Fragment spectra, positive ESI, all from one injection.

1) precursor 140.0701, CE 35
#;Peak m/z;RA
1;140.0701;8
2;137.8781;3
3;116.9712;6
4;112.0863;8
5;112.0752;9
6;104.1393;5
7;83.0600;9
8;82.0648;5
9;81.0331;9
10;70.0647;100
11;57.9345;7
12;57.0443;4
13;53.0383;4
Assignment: Ion formula C7H10NO2+; adduct and structure open. Elutes at 217 s.
Chance of each structure: N-acetylproline, CC(=O)N1CCCC1C(=O)O as [M+H-H2O]+ 0.30; 2-methyl-4-propylidene-1,3-oxazol-5-one, CCC=C1N=C(C)OC1=O as [M+H]+ 0.05; something else 0.65
Annotated peaks: 70.0647 = C4H8N+ loss of C3H2O2; 81.0331 = C5H5O+ loss of C2H5NO; 82.0648 = C5H8N+ loss of C2H2O2; 112.0752 = C6H10NO+ loss of CO; 140.0701 = C7H10NO2+ precursor

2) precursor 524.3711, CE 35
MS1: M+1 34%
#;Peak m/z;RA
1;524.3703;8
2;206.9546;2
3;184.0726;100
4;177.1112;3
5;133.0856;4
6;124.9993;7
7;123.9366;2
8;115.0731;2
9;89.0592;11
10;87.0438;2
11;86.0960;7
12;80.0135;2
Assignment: Ion formula C26H55NO7P+; adduct and structure open. Elutes at 218 s.
Annotated peaks: 86.0960 = C5H12N+; 124.9993 = C2H6O4P+; 184.0726 = C5H15NO4P+; 524.3703 = C26H55NO7P+ precursor

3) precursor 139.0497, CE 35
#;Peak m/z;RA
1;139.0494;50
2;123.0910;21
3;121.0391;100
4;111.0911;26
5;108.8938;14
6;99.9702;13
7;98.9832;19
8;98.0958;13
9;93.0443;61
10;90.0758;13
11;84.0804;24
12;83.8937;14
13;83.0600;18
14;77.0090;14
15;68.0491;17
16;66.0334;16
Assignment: C6H7N2O2+; most likely C6H6N2O2 as [M+H]+. No structure assigned. Elutes at 219 s.
Chance of each structure for C6H6N2O2 [M+H]+: Urocanic acid, O=C(O)C=Cc1cnc[nH]1 0.39; 2-aminonicotinic acid, Nc1ncccc1C(=O)O 0.03; 4-aminonicotinic acid, Nc1ccncc1C(=O)O 0.03; Nicoxamat, O=C(NO)c1cccnc1 0.03; something else 0.52
Annotated peaks: 66.0334 = C4H4N+ loss of C2H3NO2; 68.0491 = C4H6N+ loss of C2HNO2; 83.0600 = C4H7N2+ loss of C2O2; 93.0443 = C5H5N2+ loss of CH2O2; 121.0391 = C6H5N2O+ loss of H2O; 139.0494 = C6H7N2O2+ precursor

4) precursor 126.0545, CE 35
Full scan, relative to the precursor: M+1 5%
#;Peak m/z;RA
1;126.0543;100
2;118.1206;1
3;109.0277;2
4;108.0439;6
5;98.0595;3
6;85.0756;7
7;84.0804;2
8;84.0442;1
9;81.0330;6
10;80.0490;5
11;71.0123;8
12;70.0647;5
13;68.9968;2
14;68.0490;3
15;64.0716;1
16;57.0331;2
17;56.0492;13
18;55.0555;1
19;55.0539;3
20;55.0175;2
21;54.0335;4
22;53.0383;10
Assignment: Ion formula C6H8NO2+; adduct and structure open. Possibly formed in the source. Elutes at 219 s.
Annotated peaks: 53.0383 = C4H5+ loss of C2H3NO2; 54.0335 = C3H4N+ loss of C3H4O2; 55.0175 = C3H3O+ loss of C3H5NO; 55.0539 = C4H7+ loss of C2HNO2; 56.0492 = C3H6N+ loss of C3H2O2; 57.0331 = C3H5O+ loss of C3H3NO; 68.0490 = C4H6N+ loss of C2H2O2; 68.9968 = C3HO2+ loss of C3H7N; 70.0647 = C4H8N+ loss of C2O2; 71.0123 = C3H3O2+ loss of C3H5N; 80.0490 = C5H6N+ loss of CH2O2; 81.0330 = C5H5O+ loss of CH3NO; 84.0442 = C4H6NO+ loss of C2H2O; 98.0595 = C5H8NO+ loss of CO; 108.0439 = C6H6NO+ loss of H2O; 109.0277 = C6H5O2+ loss of NH3; 126.0543 = C6H8NO2+ precursor

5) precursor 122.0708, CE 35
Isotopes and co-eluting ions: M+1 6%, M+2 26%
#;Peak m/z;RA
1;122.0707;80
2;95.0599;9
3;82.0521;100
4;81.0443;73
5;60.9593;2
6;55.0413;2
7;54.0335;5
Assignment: Ion formula C6H8N3+; adduct and structure open. Elutes at 220 s.
Annotated peaks: 54.0335 = C3H4N+ loss of C3H4N2; 81.0443 = C4H5N2+ loss of C2H3N; 95.0599 = C5H7N2+ loss of HCN; 122.0707 = C6H8N3+ precursor

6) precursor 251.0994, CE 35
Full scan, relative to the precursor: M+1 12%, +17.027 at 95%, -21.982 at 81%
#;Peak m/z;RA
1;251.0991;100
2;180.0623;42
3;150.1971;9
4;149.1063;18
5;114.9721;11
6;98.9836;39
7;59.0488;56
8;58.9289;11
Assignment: C10H16N2NaO4+; most likely C10H16N2O4 as [M+Na]+. No structure assigned. This ion alone may not settle the call. Elutes at 220 s.
Annotated peaks: 59.0488 = C3H7O+; 149.1063 = C9H13N2+; 180.0623 = C7H11NNaO3+ loss of C3H5NO; 251.0991 = C10H16N2NaO4+ precursor

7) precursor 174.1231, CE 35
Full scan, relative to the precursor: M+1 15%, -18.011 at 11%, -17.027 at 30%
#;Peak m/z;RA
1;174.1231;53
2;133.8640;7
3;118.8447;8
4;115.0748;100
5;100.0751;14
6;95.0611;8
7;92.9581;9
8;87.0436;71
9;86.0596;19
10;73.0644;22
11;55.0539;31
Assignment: C7H16N3O2+; most likely C7H15N3O2 as [M+H]+. No structure assigned. Elutes at 220 s.
Annotated peaks: 55.0539 = C4H7+; 73.0644 = C4H9O+; 86.0596 = C4H8NO+ loss of C3H8N2O; 87.0436 = C4H7O2+ loss of C3H9N3; 100.0751 = C5H10NO+ loss of C2H6N2O; 115.0748 = C6H11O2+ loss of CH5N3; 174.1231 = C7H16N3O2+ precursor

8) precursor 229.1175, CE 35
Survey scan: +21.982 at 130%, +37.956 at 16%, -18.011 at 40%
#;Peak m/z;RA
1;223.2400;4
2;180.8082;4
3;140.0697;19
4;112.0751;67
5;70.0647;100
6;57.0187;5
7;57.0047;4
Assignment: C10H17N2O4+; most likely C10H16N2O4 as [M+H]+. No structure assigned. Elutes at 221 s.
Chance of each structure for C10H16N2O4 [M+H]+: CC(=O)N1CCCC1C(=O)NC(C)C(=O)O (in silico) 0.11; something else 0.89
Annotated peaks: 70.0647 = C4H8N+; 112.0751 = C6H10NO+; 140.0697 = C7H10NO2+ loss of C3H7NO2

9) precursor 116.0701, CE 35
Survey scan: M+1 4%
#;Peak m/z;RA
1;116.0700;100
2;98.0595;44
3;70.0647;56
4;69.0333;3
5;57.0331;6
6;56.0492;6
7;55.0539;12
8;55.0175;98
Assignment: Ion formula C5H10NO2+; adduct and structure open. Elutes at 221 s.
Annotated peaks: 55.0175 = C3H3O+ loss of C2H7NO; 55.0539 = C4H7+ loss of CH3NO2; 56.0492 = C3H6N+ loss of C2H4O2; 57.0331 = C3H5O+ loss of C2H5NO; 70.0647 = C4H8N+ loss of CH2O2; 98.0595 = C5H8NO+ loss of H2O; 116.0700 = C5H10NO2+ precursor

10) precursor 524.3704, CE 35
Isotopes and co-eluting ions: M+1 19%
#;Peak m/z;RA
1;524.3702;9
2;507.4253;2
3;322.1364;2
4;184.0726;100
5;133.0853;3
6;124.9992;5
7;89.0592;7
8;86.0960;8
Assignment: Ion formula C26H55NO7P+; adduct and structure open. Elutes at 221 s.
Annotated peaks: 86.0960 = C5H12N+; 124.9992 = C2H6O4P+; 184.0726 = C5H15NO4P+; 524.3702 = C26H55NO7P+ precursor

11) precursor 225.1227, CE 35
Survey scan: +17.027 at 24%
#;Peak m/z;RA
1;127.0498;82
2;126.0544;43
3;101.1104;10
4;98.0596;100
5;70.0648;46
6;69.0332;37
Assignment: C11H17N2O3+; most likely C11H16N2O3 as [M+H]+. No structure assigned. Elutes at 222 s.
Chance of each structure for C11H16N2O3 [M+H]+: 1-[2-(2-oxopyrrolidin-1-yl)acetyl]piperidin-4-one, O=C1CCN(C(=O)CN2CCCC2=O)CC1 0.13; something else 0.87
Annotated peaks: 69.0332 = C4H5O+; 70.0648 = C4H8N+; 98.0596 = C5H8NO+; 126.0544 = C6H8NO2+ loss of C5H9NO; 127.0498 = C5H7N2O2+ loss of C6H10O

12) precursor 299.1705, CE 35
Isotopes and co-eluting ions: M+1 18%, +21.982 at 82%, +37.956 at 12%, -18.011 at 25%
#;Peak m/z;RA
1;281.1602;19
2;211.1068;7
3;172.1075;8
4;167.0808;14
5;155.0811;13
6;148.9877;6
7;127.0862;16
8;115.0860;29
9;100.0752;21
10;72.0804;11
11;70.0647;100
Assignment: C13H23N4O4+; most likely C13H22N4O4 as [M+H]+. No structure assigned. Elutes at 222 s.
Chance of each structure for C13H22N4O4 [M+H]+: CC(C)C(NC=O)C(=O)NCC(=O)N1CCCC1C(N)=O (in silico) 0.13; something else 0.87
Annotated peaks: 70.0647 = C4H8N+; 72.0804 = C4H10N+; 100.0752 = C5H10NO+; 115.0860 = C5H11N2O+; 127.0862 = C6H11N2O+; 155.0811 = C7H11N2O2+; 167.0808 = C8H11N2O2+; 172.1075 = C7H14N3O2+; 211.1068 = C10H15N2O3+ loss of C3H8N2O; 281.1602 = C13H21N4O3+ loss of H2O

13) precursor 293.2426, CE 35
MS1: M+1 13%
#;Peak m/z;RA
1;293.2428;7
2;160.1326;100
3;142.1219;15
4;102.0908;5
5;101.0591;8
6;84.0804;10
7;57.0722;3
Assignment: Best structure, with high confidence: Edetol, CC(O)CN(CCN(CC(C)O)CC(C)O)CC(C)O (C14H32N2O4, [M+H]+). Elutes at 222 s.
Chance of each structure for C14H32N2O4 [M+H]+: Edetol, CC(O)CN(CCN(CC(C)O)CC(C)O)CC(C)O 0.93; something else 0.07
Annotated peaks: 84.0804 = C5H10N+; 101.0591 = C5H9O2+; 102.0908 = C5H12NO+; 142.1219 = C8H16NO+; 160.1326 = C8H18NO2+ from *CCN(CC(C)O)CC(C)O; 293.2428 = C14H33N2O4+ precursor

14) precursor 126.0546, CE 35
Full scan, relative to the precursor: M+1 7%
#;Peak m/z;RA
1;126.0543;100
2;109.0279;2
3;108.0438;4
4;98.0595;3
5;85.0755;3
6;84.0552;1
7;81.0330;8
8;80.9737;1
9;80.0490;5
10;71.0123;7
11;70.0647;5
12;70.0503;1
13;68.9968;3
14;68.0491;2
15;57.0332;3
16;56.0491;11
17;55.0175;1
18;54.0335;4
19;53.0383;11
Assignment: Ion formula C6H8NO2+; adduct and structure open. Possibly formed in the source. Elutes at 222 s.
Annotated peaks: 53.0383 = C4H5+ loss of C2H3NO2; 54.0335 = C3H4N+ loss of C3H4O2; 55.0175 = C3H3O+ loss of C3H5NO; 56.0491 = C3H6N+ loss of C3H2O2; 57.0332 = C3H5O+ loss of C3H3NO; 68.0491 = C4H6N+ loss of C2H2O2; 68.9968 = C3HO2+ loss of C3H7N; 70.0647 = C4H8N+ loss of C2O2; 71.0123 = C3H3O2+ loss of C3H5N; 80.0490 = C5H6N+ loss of CH2O2; 81.0330 = C5H5O+ loss of CH3NO; 98.0595 = C5H8NO+ loss of CO; 108.0438 = C6H6NO+ loss of H2O; 109.0279 = C6H5O2+ loss of NH3; 126.0543 = C6H8NO2+ precursor

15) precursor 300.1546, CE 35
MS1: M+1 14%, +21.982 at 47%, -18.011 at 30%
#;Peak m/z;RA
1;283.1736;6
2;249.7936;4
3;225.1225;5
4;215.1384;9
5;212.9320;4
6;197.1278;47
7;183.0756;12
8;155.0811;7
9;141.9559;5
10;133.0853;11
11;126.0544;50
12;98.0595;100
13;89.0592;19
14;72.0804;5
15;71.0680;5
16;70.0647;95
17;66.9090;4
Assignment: C13H22N3O5+; most likely C13H21N3O5 as [M+H]+. No structure assigned. Class: Carboxylic acids and derivatives. Elutes at 223 s.
Chance of each structure for C13H21N3O5 [M+H]+: CC(C)C(NC(=O)C1CCCN1C=O)C(=O)NCC(=O)O (in silico) 0.14; CC(C)C(NC(=O)CNC(=O)C1CCCN1C=O)C(=O)O (in silico) 0.07; something else 0.79
Annotated peaks: 70.0647 = C4H8N+; 72.0804 = C4H10N+; 89.0592 = C4H9O2+; 98.0595 = C5H8NO+; 126.0544 = C6H8NO2+; 133.0853 = C6H13O3+; 155.0811 = C7H11N2O2+; 183.0756 = C8H11N2O3+; 197.1278 = C10H17N2O2+; 215.1384 = C10H19N2O3+ loss of C3H3NO2; 225.1225 = C11H17N2O3+ loss of C2H5NO2

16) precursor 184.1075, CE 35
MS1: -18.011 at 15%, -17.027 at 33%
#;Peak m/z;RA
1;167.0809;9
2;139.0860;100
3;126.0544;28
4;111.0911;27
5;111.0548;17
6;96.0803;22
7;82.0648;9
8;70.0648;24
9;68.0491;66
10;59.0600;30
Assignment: C8H14N3O2+; most likely C8H13N3O2 as [M+H]+. No structure assigned. Class: Carboxylic acids and derivatives. Elutes at 223 s.
Annotated peaks: 59.0600 = C2H7N2+; 68.0491 = C4H6N+; 70.0648 = C4H8N+; 82.0648 = C5H8N+; 96.0803 = C6H10N+ loss of C2H4N2O2; 111.0548 = C5H7N2O+ loss of C3H7NO; 111.0911 = C6H11N2+ loss of C2H3NO2; 126.0544 = C6H8NO2+ loss of C2H6N2; 139.0860 = C7H11N2O+ loss of CH3NO; 167.0809 = C8H11N2O2+ loss of NH3

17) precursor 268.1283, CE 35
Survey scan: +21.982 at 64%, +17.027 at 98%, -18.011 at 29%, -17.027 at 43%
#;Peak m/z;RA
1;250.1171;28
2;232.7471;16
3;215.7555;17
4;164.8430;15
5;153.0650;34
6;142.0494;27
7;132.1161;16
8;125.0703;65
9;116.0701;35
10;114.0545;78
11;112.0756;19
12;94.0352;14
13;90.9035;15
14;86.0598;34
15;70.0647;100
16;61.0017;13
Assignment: C12H18N3O4+; most likely C12H17N3O4 as [M+H]+. No structure assigned. Elutes at 223 s.
Annotated peaks: 70.0647 = C4H8N+; 86.0598 = C4H8NO+; 112.0756 = C6H10NO+; 114.0545 = C5H8NO2+; 116.0701 = C5H10NO2+; 125.0703 = C6H9N2O+; 142.0494 = C6H8NO3+; 153.0650 = C7H9N2O2+; 250.1171 = C12H16N3O3+ loss of H2O

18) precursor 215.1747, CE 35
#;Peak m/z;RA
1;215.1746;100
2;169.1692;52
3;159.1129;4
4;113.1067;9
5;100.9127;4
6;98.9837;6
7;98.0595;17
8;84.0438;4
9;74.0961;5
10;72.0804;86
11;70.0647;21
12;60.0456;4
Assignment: C11H23N2O2+; most likely C11H22N2O2 as [M+H]+. No structure assigned. Elutes at 224 s.
Chance of each structure for C11H22N2O2 [M+H]+: 4-methyl-2-(piperidin-1-ylamino)pentanoic acid, CC(C)CC(NN1CCCCC1)C(=O)O 0.19; CC(C)CC(C=O)NC(=O)C(N)C(C)C 0.04; 3-methyl-2-[(1-methylpiperidin-4-yl)amino]butanoic acid, CC(C)C(NC1CCN(C)CC1)C(=O)O 0.03; something else 0.74
Annotated peaks: 70.0647 = C4H8N+; 72.0804 = C4H10N+; 74.0961 = C4H12N+; 84.0438 = C4H6NO+; 98.0595 = C5H8NO+; 113.1067 = C6H13N2+; 159.1129 = C7H15N2O2+ loss of C4H8; 169.1692 = C10H21N2+ loss of CH2O2; 215.1746 = C11H23N2O2+ precursor

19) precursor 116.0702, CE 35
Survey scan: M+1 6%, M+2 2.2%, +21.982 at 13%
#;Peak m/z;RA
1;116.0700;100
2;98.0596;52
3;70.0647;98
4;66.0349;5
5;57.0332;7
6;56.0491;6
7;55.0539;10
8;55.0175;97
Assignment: Ion formula C5H10NO2+; adduct and structure open. Elutes at 224 s.
Annotated peaks: 55.0175 = C3H3O+ loss of C2H7NO; 55.0539 = C4H7+ loss of CH3NO2; 56.0491 = C3H6N+ loss of C2H4O2; 57.0332 = C3H5O+ loss of C2H5NO; 70.0647 = C4H8N+ loss of CH2O2; 98.0596 = C5H8NO+ loss of H2O; 116.0700 = C5H10NO2+ precursor

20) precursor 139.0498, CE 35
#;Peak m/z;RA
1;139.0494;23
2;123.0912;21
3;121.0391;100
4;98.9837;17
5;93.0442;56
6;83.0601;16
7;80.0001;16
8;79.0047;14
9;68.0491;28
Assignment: C6H7N2O2+; most likely C6H6N2O2 as [M+H]+. No structure assigned. Elutes at 225 s.
Chance of each structure for C6H6N2O2 [M+H]+: Urocanic acid, O=C(O)C=Cc1cnc[nH]1 0.23; 2-aminonicotinic acid, Nc1ncccc1C(=O)O 0.08; something else 0.69
Annotated peaks: 68.0491 = C4H6N+ loss of C2HNO2; 79.0047 = C4HNO+•; 80.0001 = C3N2O+•; 83.0601 = C4H7N2+ loss of C2O2; 93.0442 = C5H5N2+ loss of CH2O2; 121.0391 = C6H5N2O+ loss of H2O; 139.0494 = C6H7N2O2+ precursor

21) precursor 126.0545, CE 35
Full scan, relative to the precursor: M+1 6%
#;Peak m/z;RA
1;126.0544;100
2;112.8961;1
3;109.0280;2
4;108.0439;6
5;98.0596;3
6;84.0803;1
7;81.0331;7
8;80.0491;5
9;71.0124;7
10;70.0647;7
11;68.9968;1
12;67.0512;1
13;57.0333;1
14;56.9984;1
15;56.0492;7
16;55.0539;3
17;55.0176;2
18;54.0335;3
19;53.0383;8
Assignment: Ion formula C6H8NO2+; adduct and structure open. Possibly formed in the source. Elutes at 226 s.
Annotated peaks: 53.0383 = C4H5+ loss of C2H3NO2; 54.0335 = C3H4N+ loss of C3H4O2; 55.0176 = C3H3O+ loss of C3H5NO; 55.0539 = C4H7+ loss of C2HNO2; 56.0492 = C3H6N+ loss of C3H2O2; 57.0333 = C3H5O+ loss of C3H3NO; 68.9968 = C3HO2+ loss of C3H7N; 70.0647 = C4H8N+ loss of C2O2; 71.0124 = C3H3O2+ loss of C3H5N; 80.0491 = C5H6N+ loss of CH2O2; 81.0331 = C5H5O+ loss of CH3NO; 98.0596 = C5H8NO+ loss of CO; 108.0439 = C6H6NO+ loss of H2O; 109.0280 = C6H5O2+ loss of NH3; 126.0544 = C6H8NO2+ precursor

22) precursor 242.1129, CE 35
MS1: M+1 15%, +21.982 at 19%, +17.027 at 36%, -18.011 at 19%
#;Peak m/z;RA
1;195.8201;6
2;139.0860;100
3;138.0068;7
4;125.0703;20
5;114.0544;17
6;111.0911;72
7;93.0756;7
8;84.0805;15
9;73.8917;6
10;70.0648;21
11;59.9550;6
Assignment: C10H16N3O4+; most likely C10H15N3O4 as [M+H]+. No structure assigned. Elutes at 226 s.
Annotated peaks: 70.0648 = C4H8N+; 84.0805 = C5H10N+; 111.0911 = C6H11N2+; 114.0544 = C5H8NO2+; 125.0703 = C6H9N2O+; 139.0860 = C7H11N2O+

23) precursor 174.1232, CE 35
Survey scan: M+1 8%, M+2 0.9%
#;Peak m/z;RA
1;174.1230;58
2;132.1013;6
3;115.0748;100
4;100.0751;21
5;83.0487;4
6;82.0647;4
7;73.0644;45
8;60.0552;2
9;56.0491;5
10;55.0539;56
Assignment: C7H16N3O2+; most likely C7H15N3O2 as [M+H]+. No structure assigned. Elutes at 227 s.
Annotated peaks: 55.0539 = C4H7+; 56.0491 = C3H6N+; 73.0644 = C4H9O+; 100.0751 = C5H10NO+ loss of C2H6N2O; 115.0748 = C6H11O2+ loss of CH5N3; 132.1013 = C6H14NO2+ loss of CH2N2; 174.1230 = C7H16N3O2+ precursor

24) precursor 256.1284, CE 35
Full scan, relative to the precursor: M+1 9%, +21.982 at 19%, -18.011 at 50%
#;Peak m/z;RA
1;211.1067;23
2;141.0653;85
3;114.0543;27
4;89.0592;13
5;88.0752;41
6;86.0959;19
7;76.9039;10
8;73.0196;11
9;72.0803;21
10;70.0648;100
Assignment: C11H18N3O4+; most likely C11H17N3O4 as [M+H]+. No structure assigned. Elutes at 227 s.
Annotated peaks: 70.0648 = C4H8N+; 72.0803 = C4H10N+; 86.0959 = C5H12N+; 88.0752 = C4H10NO+; 89.0592 = C4H9O2+; 114.0543 = C5H8NO2+; 141.0653 = C6H9N2O2+; 211.1067 = C10H15N2O3+ loss of CH3NO

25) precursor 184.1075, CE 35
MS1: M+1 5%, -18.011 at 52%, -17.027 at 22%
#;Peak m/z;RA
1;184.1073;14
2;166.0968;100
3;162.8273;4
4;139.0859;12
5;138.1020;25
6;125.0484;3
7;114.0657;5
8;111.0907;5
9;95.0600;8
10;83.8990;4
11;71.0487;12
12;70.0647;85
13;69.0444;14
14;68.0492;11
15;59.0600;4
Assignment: Ion formula C8H14N3O2+; adduct and structure open. Elutes at 227 s.
Annotated peaks: 68.0492 = C4H6N+; 69.0444 = C3H5N2+; 70.0647 = C4H8N+; 71.0487 = C4H7O+; 95.0600 = C5H7N2+ loss of C3H7NO2; 111.0907 = C6H11N2+ loss of C2H3NO2; 114.0657 = C4H8N3O+ loss of C4H6O; 138.1020 = C7H12N3+ loss of CH2O2; 139.0859 = C7H11N2O+ loss of CH3NO; 166.0968 = C8H12N3O+ loss of H2O; 184.1073 = C8H14N3O2+ precursor

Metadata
Species: Homo sapiens
MS platform: Obitrap ID-X Tribrid
Study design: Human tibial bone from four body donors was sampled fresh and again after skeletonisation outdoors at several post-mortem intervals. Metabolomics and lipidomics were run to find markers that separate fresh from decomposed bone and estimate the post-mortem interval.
Time: 2-10 days (fresh, pre-placement)
Method: HILIC, positive ESI, metabolomics
Clinical group: deceased body donor
Material: tibial bone
Decomposition stage: Fresh
Dataset: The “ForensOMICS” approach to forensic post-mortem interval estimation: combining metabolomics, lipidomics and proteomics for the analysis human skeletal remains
